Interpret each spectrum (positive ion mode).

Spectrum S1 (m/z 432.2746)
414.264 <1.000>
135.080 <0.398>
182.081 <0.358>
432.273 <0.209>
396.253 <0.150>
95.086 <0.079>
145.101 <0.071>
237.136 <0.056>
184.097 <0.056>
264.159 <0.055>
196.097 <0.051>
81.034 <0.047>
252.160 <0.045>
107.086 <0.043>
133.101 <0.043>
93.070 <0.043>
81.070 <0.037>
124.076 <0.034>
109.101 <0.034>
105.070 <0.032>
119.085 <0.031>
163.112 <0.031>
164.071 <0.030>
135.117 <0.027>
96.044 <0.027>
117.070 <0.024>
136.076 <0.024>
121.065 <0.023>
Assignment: Fragments: 414.264 C25H36NO4+, 396.253 C25H34NO3+, 182.081 C9H12NO3+, 145.101 C11H13+, 135.080 C9H11O+, 95.086 C7H11+. C25H38NO5+; most likely C25H37NO5 as [M+H]+. No structure assigned. It comes off at 6.1 min.

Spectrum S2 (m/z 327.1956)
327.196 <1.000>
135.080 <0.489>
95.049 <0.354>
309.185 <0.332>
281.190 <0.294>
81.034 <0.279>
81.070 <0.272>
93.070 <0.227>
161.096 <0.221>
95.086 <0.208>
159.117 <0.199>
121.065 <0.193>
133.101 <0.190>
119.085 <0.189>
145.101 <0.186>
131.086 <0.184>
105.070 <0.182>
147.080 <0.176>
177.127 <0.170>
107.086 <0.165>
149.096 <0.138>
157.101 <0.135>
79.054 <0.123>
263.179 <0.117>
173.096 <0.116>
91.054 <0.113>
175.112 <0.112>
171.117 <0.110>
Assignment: Assigned ions: 135.080 C9H11O+, 95.049 C6H7O+. Composition C21H27O3+; not identified further. It comes off at 6.5 min.

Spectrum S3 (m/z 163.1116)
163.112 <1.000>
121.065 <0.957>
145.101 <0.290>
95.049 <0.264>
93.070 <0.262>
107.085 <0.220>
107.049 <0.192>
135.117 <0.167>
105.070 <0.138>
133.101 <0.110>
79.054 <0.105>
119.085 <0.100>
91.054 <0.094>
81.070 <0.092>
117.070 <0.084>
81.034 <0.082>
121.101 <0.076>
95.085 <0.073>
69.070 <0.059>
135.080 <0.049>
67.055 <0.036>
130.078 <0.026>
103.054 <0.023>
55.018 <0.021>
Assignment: Fragments: 145.101 C11H13+, 121.065 C8H9O+, 95.049 C6H7O+. Composition C11H15O+; not identified further. It comes off at 7.3 min.

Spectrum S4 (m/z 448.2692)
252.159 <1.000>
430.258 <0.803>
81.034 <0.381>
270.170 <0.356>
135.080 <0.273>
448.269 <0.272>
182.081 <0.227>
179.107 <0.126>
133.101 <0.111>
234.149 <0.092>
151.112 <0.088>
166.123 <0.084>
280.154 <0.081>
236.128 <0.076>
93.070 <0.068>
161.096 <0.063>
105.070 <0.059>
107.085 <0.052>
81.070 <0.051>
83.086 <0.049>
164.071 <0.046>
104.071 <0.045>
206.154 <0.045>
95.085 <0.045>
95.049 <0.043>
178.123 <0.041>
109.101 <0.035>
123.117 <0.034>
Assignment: C25H38NO6+; most likely C25H37NO6 as [M+H]+. No structure assigned. It comes off at 5.3 min.

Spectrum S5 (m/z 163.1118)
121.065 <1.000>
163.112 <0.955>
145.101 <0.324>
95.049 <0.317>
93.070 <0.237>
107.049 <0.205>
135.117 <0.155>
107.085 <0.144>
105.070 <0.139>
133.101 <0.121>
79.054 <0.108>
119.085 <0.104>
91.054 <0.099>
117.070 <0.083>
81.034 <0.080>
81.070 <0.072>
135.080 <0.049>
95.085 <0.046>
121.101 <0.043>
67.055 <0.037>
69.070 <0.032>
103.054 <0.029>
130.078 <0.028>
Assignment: Peaks explained: 145.101 C11H13+, 135.117 C10H15+, 121.065 C8H9O+, 107.049 C7H7O+, 95.049 C6H7O+, 93.070 C7H9+. Composition C11H15O+; not identified further. It comes off at 6.5 min.

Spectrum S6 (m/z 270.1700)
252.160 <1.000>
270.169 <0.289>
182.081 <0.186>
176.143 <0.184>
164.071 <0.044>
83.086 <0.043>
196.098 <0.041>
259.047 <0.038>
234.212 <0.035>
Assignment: Peaks explained: 252.160 C14H22NO3+, 182.081 C9H12NO3+. Composition C14H24NO4+; not identified further. It comes off at 4.5 min.

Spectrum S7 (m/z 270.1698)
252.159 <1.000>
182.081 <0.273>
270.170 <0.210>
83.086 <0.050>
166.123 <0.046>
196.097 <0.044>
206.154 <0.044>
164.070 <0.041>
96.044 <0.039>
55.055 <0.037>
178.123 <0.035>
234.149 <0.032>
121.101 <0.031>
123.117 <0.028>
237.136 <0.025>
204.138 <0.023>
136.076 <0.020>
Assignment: Main product ions: 252.159 C14H22NO3+, 182.081 C9H12NO3+, 166.123 C10H16NO+, 83.086 C6H11+. C14H24NO4+; most likely C14H23NO4 as [M+H]+. No structure assigned. It comes off at 5.2 min.

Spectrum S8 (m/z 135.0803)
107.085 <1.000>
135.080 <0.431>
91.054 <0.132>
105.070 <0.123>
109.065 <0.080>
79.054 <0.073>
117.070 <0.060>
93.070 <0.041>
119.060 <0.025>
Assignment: Composition C9H11O+; not identified further. Class: Benzene and substituted derivatives. It comes off at 5.6 min.

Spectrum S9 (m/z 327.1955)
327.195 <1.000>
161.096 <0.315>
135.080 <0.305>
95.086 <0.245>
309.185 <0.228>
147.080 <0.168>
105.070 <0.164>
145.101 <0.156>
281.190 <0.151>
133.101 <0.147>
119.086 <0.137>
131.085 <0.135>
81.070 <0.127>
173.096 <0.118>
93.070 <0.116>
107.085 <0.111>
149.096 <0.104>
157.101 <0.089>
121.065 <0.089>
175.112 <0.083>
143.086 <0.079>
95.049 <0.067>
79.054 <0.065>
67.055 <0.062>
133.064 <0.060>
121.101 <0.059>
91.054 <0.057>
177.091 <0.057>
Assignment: Fragment formulas: 161.096 C11H13O+, 135.080 C9H11O+, 95.086 C7H11+. Composition C21H27O3+; not identified further. It comes off at 5.7 min.

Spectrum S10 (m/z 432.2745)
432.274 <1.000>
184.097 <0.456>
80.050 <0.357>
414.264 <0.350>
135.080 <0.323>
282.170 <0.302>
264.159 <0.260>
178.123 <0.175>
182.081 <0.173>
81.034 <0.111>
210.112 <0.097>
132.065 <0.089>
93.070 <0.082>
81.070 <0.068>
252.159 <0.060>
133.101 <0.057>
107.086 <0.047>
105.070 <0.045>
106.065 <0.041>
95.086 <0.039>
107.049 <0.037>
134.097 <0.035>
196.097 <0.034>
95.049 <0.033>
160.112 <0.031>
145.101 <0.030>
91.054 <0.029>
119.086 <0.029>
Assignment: Peaks explained: 414.264 C25H36NO4+, 282.170 C15H24NO4+, 264.159 C15H22NO3+, 184.097 C9H14NO3+, 135.080 C9H11O+, 80.050 C5H6N+. Composition C25H38NO5+; not identified further. It comes off at 5.5 min.

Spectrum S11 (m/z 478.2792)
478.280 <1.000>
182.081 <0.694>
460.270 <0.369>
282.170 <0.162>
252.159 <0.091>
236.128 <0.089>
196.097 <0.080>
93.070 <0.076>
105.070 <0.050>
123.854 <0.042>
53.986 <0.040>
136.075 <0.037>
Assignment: Main product ions: 460.270 C26H38NO6+, 282.170 C15H24NO4+, 252.159 C14H22NO3+, 182.081 C9H12NO3+. C26H40NO7+; most likely C26H39NO7 as [M+H]+. No structure assigned. It comes off at 4.9 min.

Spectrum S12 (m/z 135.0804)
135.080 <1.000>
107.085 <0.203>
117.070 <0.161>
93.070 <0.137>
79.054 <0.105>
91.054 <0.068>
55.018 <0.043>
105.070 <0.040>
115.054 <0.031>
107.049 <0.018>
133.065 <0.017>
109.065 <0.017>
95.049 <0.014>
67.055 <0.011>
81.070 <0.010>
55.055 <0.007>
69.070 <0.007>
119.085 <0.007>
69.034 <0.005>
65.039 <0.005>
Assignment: Main product ions: 117.070 C9H9+, 107.085 C8H11+, 93.070 C7H9+. Composition C9H11O+; not identified further. It comes off at 6.1 min.

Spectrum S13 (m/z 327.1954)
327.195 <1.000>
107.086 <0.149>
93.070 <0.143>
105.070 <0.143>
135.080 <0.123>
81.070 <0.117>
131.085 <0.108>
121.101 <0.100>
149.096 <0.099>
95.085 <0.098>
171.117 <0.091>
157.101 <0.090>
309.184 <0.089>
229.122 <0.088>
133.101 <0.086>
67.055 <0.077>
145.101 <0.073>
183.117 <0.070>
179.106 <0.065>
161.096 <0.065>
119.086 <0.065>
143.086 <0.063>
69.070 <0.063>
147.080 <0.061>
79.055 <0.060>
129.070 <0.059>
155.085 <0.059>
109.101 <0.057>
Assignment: Main product ions: 107.086 C8H11+, 105.070 C8H9+, 93.070 C7H9+. Composition C21H27O3+; not identified further. It comes off at 6.1 min.

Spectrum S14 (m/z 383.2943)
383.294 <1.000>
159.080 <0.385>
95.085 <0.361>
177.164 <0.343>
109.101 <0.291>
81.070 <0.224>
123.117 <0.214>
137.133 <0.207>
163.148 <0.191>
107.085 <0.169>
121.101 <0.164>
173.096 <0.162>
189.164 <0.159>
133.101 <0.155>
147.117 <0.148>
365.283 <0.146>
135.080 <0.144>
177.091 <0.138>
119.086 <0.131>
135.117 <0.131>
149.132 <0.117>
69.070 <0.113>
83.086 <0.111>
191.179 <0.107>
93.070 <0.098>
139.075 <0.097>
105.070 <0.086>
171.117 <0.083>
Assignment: Main product ions: 177.164 C13H21+, 159.080 C11H11O+, 123.117 C9H15+, 109.101 C8H13+, 95.085 C7H11+, 81.070 C6H9+. Composition C26H39O2+; not identified further. It comes off at 7.5 min.

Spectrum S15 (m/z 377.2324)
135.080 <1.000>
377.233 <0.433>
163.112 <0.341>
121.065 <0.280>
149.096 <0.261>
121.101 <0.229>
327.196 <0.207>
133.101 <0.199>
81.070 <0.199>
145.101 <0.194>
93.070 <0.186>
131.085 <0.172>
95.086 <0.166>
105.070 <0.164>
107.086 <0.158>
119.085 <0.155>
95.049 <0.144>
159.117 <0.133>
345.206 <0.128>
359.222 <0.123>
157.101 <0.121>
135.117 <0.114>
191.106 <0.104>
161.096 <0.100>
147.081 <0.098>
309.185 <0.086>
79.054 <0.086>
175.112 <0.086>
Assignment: Assigned ions: 163.112 C11H15O+, 135.080 C9H11O+, 121.065 C8H9O+. Composition C22H33O5+; not identified further. It comes off at 6.0 min.

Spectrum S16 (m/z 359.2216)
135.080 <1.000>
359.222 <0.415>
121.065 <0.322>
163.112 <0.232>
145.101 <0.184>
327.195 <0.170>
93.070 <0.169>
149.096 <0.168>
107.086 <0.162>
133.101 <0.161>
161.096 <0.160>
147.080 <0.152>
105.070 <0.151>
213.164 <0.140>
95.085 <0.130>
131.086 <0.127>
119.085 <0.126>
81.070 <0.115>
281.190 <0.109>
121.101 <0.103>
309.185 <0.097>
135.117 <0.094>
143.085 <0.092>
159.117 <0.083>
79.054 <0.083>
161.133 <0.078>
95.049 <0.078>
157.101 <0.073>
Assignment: Peaks explained: 327.195 C21H27O3+, 163.112 C11H15O+, 145.101 C11H13+, 135.080 C9H11O+, 121.065 C8H9O+, 93.070 C7H9+. Composition C22H31O4+; not identified further. It comes off at 6.4 min.

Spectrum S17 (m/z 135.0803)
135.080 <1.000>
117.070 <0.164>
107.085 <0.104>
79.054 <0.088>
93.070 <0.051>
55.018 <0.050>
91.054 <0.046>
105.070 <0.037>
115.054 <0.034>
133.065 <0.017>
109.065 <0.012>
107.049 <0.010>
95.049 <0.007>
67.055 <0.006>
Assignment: Fragments: 117.070 C9H9+, 107.085 C8H11+, 93.070 C7H9+, 91.054 C7H7+, 79.054 C6H7+, 55.018 C3H3O+. Composition C9H11O+; not identified further. It comes off at 7.2 min.

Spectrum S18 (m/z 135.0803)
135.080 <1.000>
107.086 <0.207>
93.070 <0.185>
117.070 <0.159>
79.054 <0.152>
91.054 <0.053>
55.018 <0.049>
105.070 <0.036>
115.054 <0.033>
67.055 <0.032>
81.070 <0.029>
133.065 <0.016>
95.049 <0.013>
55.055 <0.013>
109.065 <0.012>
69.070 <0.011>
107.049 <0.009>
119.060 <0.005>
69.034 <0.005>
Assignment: Peaks explained: 117.070 C9H9+, 107.086 C8H11+, 93.070 C7H9+. Composition C9H11O+; not identified further. It comes off at 6.4 min.

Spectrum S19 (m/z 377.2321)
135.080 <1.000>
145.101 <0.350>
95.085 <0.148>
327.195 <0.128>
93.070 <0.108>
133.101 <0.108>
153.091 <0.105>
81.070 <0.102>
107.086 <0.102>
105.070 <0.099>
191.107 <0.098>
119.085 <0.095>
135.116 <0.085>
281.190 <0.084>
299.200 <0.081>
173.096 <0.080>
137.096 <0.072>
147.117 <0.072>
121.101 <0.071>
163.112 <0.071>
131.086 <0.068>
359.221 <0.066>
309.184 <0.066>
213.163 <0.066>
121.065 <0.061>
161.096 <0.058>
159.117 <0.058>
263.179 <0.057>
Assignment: Main product ions: 327.195 C21H27O3+, 153.091 C9H13O2+, 145.101 C11H13+, 135.080 C9H11O+, 95.085 C7H11+, 93.070 C7H9+. Composition C22H33O5+; not identified further. It comes off at 6.4 min.

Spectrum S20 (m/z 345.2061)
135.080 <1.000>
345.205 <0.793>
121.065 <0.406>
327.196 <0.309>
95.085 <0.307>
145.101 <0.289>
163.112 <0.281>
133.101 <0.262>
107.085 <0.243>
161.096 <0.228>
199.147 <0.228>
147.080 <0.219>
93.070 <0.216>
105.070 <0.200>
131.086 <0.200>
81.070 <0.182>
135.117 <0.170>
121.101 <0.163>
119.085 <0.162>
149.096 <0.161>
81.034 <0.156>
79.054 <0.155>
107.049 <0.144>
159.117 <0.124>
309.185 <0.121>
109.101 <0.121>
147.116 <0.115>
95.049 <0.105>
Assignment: Peaks explained: 327.196 C21H27O3+, 135.080 C9H11O+, 121.065 C8H9O+, 95.085 C7H11+. Composition C21H29O4+; not identified further. It comes off at 6.3 min.

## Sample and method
Source given for the study: environmental samples
Instrument: Q Exactive
Method: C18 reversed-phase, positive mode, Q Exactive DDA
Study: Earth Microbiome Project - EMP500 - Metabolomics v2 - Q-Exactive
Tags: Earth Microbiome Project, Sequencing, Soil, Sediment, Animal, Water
